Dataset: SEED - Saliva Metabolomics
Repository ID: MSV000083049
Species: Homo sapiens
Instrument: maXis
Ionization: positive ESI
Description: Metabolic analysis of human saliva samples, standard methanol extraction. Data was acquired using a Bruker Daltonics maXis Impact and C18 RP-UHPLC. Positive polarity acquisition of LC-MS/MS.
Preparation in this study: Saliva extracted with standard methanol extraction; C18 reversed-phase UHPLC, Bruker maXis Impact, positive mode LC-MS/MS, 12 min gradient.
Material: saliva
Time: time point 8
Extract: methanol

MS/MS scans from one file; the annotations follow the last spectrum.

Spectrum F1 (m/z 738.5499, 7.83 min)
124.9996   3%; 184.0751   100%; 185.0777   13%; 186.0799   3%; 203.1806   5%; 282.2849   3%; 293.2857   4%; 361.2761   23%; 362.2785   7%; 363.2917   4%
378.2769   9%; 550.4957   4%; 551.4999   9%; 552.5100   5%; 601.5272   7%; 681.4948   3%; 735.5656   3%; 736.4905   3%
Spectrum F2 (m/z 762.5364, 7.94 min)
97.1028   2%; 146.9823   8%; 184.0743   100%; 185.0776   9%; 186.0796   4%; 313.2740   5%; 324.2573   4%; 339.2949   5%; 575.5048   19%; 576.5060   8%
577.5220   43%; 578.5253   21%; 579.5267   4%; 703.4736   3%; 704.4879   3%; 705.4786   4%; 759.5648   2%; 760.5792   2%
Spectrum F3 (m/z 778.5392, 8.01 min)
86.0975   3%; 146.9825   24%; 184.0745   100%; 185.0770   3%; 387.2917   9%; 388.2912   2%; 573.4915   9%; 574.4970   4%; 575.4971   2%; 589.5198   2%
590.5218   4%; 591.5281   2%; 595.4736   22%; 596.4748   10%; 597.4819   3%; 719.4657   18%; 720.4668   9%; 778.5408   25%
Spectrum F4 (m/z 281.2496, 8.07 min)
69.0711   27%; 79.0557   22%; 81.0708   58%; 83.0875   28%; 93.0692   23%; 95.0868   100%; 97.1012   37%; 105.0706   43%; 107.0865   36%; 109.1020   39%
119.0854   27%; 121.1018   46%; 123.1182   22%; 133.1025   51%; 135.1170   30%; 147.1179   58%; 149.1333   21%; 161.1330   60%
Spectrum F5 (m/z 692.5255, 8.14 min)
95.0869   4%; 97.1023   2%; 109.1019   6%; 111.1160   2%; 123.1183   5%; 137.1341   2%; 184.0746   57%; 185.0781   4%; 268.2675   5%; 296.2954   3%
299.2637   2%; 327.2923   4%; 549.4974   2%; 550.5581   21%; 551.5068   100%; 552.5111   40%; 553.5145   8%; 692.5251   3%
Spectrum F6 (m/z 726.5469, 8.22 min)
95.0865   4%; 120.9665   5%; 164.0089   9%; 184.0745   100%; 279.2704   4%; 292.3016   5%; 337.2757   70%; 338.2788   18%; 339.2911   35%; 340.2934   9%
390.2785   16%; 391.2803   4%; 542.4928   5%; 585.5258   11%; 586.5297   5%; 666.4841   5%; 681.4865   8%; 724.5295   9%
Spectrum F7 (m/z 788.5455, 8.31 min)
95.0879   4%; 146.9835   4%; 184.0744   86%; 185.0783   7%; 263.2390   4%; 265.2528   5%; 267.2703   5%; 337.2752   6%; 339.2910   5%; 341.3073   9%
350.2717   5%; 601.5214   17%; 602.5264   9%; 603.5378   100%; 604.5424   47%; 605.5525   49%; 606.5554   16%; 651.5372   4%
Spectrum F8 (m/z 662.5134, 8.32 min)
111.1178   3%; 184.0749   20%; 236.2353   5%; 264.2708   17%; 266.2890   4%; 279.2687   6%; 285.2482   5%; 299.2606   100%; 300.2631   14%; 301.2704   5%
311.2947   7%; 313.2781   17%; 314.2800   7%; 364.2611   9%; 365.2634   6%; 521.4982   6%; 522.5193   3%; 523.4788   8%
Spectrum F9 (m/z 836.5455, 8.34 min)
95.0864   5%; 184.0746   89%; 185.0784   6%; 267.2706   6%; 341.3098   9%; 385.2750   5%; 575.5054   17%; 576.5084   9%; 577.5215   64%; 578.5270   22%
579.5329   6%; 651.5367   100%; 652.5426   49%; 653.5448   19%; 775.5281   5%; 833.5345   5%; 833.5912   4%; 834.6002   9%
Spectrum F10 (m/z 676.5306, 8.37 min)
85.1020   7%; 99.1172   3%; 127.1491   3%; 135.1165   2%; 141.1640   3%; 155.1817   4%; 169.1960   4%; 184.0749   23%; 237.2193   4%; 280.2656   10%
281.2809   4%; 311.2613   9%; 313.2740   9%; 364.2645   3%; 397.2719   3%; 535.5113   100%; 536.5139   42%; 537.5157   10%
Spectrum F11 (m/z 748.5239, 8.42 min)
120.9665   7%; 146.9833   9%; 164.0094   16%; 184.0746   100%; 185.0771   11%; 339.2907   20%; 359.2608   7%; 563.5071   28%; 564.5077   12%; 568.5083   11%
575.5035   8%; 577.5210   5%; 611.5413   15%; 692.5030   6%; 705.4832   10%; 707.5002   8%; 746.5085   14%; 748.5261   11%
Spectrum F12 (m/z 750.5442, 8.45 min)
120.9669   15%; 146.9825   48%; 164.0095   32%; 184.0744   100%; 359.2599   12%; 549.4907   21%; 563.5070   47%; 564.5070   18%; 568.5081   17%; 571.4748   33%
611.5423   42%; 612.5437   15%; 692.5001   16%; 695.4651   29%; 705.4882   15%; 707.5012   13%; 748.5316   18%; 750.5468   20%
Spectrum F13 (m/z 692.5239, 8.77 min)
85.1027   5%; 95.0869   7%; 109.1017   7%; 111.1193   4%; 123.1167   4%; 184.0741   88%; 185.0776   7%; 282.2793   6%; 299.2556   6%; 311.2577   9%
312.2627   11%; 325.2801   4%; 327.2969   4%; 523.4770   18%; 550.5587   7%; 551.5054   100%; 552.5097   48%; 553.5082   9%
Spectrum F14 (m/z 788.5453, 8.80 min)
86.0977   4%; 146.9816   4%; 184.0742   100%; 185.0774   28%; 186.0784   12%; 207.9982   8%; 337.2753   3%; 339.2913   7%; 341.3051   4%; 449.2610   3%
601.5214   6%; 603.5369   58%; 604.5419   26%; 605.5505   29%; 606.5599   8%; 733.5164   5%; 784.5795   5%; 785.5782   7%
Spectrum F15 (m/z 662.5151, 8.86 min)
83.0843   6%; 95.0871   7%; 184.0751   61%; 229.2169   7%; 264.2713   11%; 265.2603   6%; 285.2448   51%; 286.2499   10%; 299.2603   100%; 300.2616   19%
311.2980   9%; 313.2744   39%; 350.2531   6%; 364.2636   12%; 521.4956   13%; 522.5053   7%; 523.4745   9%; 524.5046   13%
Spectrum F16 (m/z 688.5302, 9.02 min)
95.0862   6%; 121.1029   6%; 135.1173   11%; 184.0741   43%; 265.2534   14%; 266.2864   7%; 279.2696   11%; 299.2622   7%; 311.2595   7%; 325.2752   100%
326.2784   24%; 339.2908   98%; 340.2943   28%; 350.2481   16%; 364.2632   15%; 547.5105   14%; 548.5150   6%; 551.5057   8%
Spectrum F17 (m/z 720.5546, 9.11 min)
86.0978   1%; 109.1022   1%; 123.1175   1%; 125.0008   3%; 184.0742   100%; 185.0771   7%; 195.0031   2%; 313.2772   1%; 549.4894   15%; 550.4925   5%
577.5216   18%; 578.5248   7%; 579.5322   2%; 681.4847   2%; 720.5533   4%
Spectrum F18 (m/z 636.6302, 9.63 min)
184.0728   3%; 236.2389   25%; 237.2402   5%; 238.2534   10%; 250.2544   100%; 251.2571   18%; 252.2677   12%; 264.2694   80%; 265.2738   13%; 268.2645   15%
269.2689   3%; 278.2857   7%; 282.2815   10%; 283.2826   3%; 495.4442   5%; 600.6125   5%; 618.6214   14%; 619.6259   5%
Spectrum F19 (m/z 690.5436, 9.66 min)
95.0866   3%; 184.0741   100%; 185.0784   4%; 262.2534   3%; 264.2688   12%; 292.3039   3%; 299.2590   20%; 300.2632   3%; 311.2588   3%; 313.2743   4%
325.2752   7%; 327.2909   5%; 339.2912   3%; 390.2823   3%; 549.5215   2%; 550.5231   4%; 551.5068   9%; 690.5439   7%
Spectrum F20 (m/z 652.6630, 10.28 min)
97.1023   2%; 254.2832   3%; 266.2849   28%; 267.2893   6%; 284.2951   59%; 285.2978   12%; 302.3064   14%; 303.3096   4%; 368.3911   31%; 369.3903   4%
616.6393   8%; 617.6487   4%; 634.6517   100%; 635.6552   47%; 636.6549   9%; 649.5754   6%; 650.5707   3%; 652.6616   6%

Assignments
F1 (738.5499): Level 3: PC O-34:5 | C42H76NO7P | [M+H]+.
Fragment ions: m/z 552.5100 C38H66NO+; m/z 361.2761 C23H37O3+; m/z 293.2857 C20H37O+; m/z 203.1806 C15H23+
F2 (762.5364): Likely formula C40H76NO10P ([M+H]+, ion C40H77NO10P+). Class: Glycerophospholipids.
Fragment ions: m/z 577.5220 C37H69O4+; m/z 575.5048 C37H67O4+; m/z 313.2740 C19H37O3+
F3 (778.5392): Lipid PC 36:6 (C44H76NO8P, [M+H]+); chains and positions are not fixed.
Fragment ions: m/z 778.5408 C44H77NO8P+ precursor; m/z 719.4657 C41H68O8P+; m/z 573.4915 C37H65O4+; m/z 387.2917 C25H39O3+
F4 (281.2496): Composition C18H33O2+; not identified further. Class: Fatty Acyls.
Fragment ions: m/z 149.1333 C11H17+; m/z 147.1179 C11H15+; m/z 135.1170 C10H15+; m/z 133.1025 C10H13+; m/z 123.1182 C9H15+; m/z 121.1018 C9H13+; m/z 119.0854 C9H11+; m/z 109.1020 C8H13+; m/z 107.0865 C8H11+; m/z 105.0706 C8H9+; m/z 97.1012 C7H13+; m/z 95.0868 C7H11+; m/z 93.0692 C7H9+; m/z 83.0875 C6H11+; m/z 81.0708 C6H9+; m/z 79.0557 C6H7+; m/z 69.0711 C5H9+
F5 (692.5255): Composition C37H75NO8P+; not identified further. Class: Glycerophospholipids.
Fragment ions: m/z 692.5251 C37H75NO8P+ precursor; m/z 551.5068 C35H67O4+; m/z 550.5581 C36H72NO2+; m/z 327.2923 C20H39O3+; m/z 268.2675 C17H34NO+; m/z 123.1183 C9H15+; m/z 109.1019 C8H13+
F6 (726.5469): Composition C41H77NO7P+; not identified further. Class: Glycerophospholipids.
Fragment ions: m/z 681.4865 C39H70O7P+; m/z 666.4841 C38H69NO6P+; m/z 585.5258 C39H69O3+; m/z 339.2911 C21H39O3+; m/z 337.2757 C21H37O3+; m/z 292.3016 C20H38N+; m/z 95.0865 C7H11+
F7 (788.5455): Likely formula C42H78NO10P ([M+H]+, ion C42H79NO10P+). Class: Glycerophospholipids.
Fragment ions: m/z 605.5525 C39H73O4+; m/z 603.5378 C39H71O4+; m/z 602.5264 C35H73NO4P+; m/z 601.5214 C39H69O4+; m/z 350.2717 C21H36NO3+; m/z 341.3073 C21H41O3+; m/z 339.2910 C21H39O3+; m/z 337.2752 C21H37O3+; m/z 267.2703 C18H35O+; m/z 265.2528 C18H33O+; m/z 263.2390 C18H31O+
F8 (662.5134): Composition C36H73NO7P+; not identified further. Class: Glycerophospholipids.
Fragment ions: m/z 523.4788 C33H63O4+; m/z 521.4982 C34H65O3+; m/z 311.2947 C20H39O2+; m/z 299.2606 C18H35O3+; m/z 279.2687 C19H35O+; m/z 264.2708 C18H34N+
F9 (836.5455): Lipid: PS 40:6 (C46H78NO10P, [M+H]+). Sum composition; the individual chains are not resolved.
Fragment ions: m/z 775.5281 C45H76O8P+; m/z 577.5215 C37H69O4+; m/z 576.5084 C33H71NO4P+; m/z 575.5054 C37H67O4+; m/z 267.2706 C18H35O+; m/z 95.0864 C7H11+
F10 (676.5306): Composition C37H75NO7P+; not identified further. Class: Glycerophospholipids.
Fragment ions: m/z 535.5113 C35H67O3+; m/z 313.2740 C19H37O3+; m/z 311.2613 C19H35O3+; m/z 280.2656 C18H34NO+; m/z 169.1960 C12H25+; m/z 85.1020 C6H13+
F11 (748.5239): Composition C41H76NNaO7P+; not identified further. Class: Glycerophospholipids. Another ion of the same compound would help confirm this.
Fragment ions: m/z 748.5261 C41H76NNaO7P+ precursor; m/z 705.4832 C39H71NaO7P+; m/z 611.5413 C39H72NaO3+
F12 (750.5442): Composition C41H78NNaO7P+; not identified further. Class: Glycerophospholipids. Another ion of the same compound would help confirm this.
Fragment ions: m/z 750.5468 C41H78NNaO7P+ precursor; m/z 707.5012 C39H73NaO7P+; m/z 705.4882 C39H71NaO7P+; m/z 611.5423 C39H72NaO3+; m/z 146.9825 C2H5NaO4P+
F13 (692.5239): Composition C37H75NO8P+; not identified further. Class: Glycerophospholipids.
Fragment ions: m/z 551.5054 C35H67O4+; m/z 550.5587 C36H72NO2+; m/z 523.4770 C33H63O4+; m/z 311.2577 C19H35O3+; m/z 282.2793 C18H36NO+; m/z 184.0741 C5H15NO4P+; m/z 109.1017 C8H13+; m/z 95.0869 C7H11+; m/z 85.1027 C6H13+
F14 (788.5453): Likely formula C42H78NO10P ([M+H]+, ion C42H79NO10P+). Class: Glycerophospholipids.
Fragment ions: m/z 603.5369 C39H71O4+; m/z 601.5214 C39H69O4+; m/z 341.3051 C21H41O3+; m/z 339.2913 C21H39O3+; m/z 86.0977 C5H12N+
F15 (662.5151): Composition C36H73NO7P+; not identified further. Class: Glycerophospholipids.
Fragment ions: m/z 524.5046 C33H66NO3+; m/z 523.4745 C33H63O4+; m/z 521.4956 C34H65O3+; m/z 313.2744 C19H37O3+; m/z 311.2980 C20H39O2+; m/z 299.2603 C18H35O3+; m/z 285.2448 C17H33O3+; m/z 264.2713 C18H34N+; m/z 229.2169 C14H29O2+; m/z 95.0871 C7H11+; m/z 83.0843 C6H11+
F16 (688.5302): Composition C38H75NO7P+; not identified further. Class: Glycerophospholipids.
Fragment ions: m/z 551.5057 C35H67O4+; m/z 547.5105 C36H67O3+; m/z 339.2908 C21H39O3+; m/z 325.2752 C20H37O3+; m/z 311.2595 C19H35O3+; m/z 279.2696 C19H35O+; m/z 266.2864 C18H36N+; m/z 265.2534 C18H33O+; m/z 184.0741 C5H15NO4P+; m/z 135.1173 C10H15+; m/z 121.1029 C9H13+; m/z 95.0862 C7H11+
F17 (720.5546): phosphatidylcholine; PC 31:0; C39H78NO8P; [M+H]+.
Fragment ions: m/z 577.5216 C37H69O4+; m/z 549.4894 C35H65O4+; m/z 184.0742 C5H15NO4P+
F18 (636.6302): [M+H]+ of Cer 41:1;O2, C41H81NO3 (rule-based lipid annotation).
Fragment ions: m/z 618.6214 C41H80NO2+; m/z 600.6125 C41H78NO+; m/z 282.2815 C18H36NO+; m/z 278.2857 C19H36N+; m/z 268.2645 C17H34NO+; m/z 264.2694 C18H34N+; m/z 252.2677 C17H34N+; m/z 250.2544 C17H32N+; m/z 238.2534 C16H32N+; m/z 236.2389 C16H30N+
F19 (690.5436): ether phosphatidylcholine; PC O-30:1; C38H76NO7P; [M+H]+. Only the total of carbons and double bonds is known.
Fragment ions: m/z 690.5439 C38H77NO7P+ precursor; m/z 551.5068 C35H67O4+; m/z 550.5231 C35H68NO3+; m/z 327.2909 C20H39O3+; m/z 325.2752 C20H37O3+; m/z 299.2590 C18H35O3+; m/z 264.2688 C18H34N+; m/z 184.0741 C5H15NO4P+
F20 (652.6630): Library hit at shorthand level: Cer 42:0;O2 | C42H85NO3 | [M+H]+. Only the total of carbons and double bonds is known. (ceramide).
Fragment ions: m/z 652.6616 C42H86NO3+ precursor; m/z 634.6517 C42H84NO2+; m/z 616.6393 C42H82NO+; m/z 368.3911 C24H50NO+; m/z 302.3064 C18H40NO2+; m/z 284.2951 C18H38NO+; m/z 266.2849 C18H36N+; m/z 254.2832 C17H36N+; m/z 97.1023 C7H13+
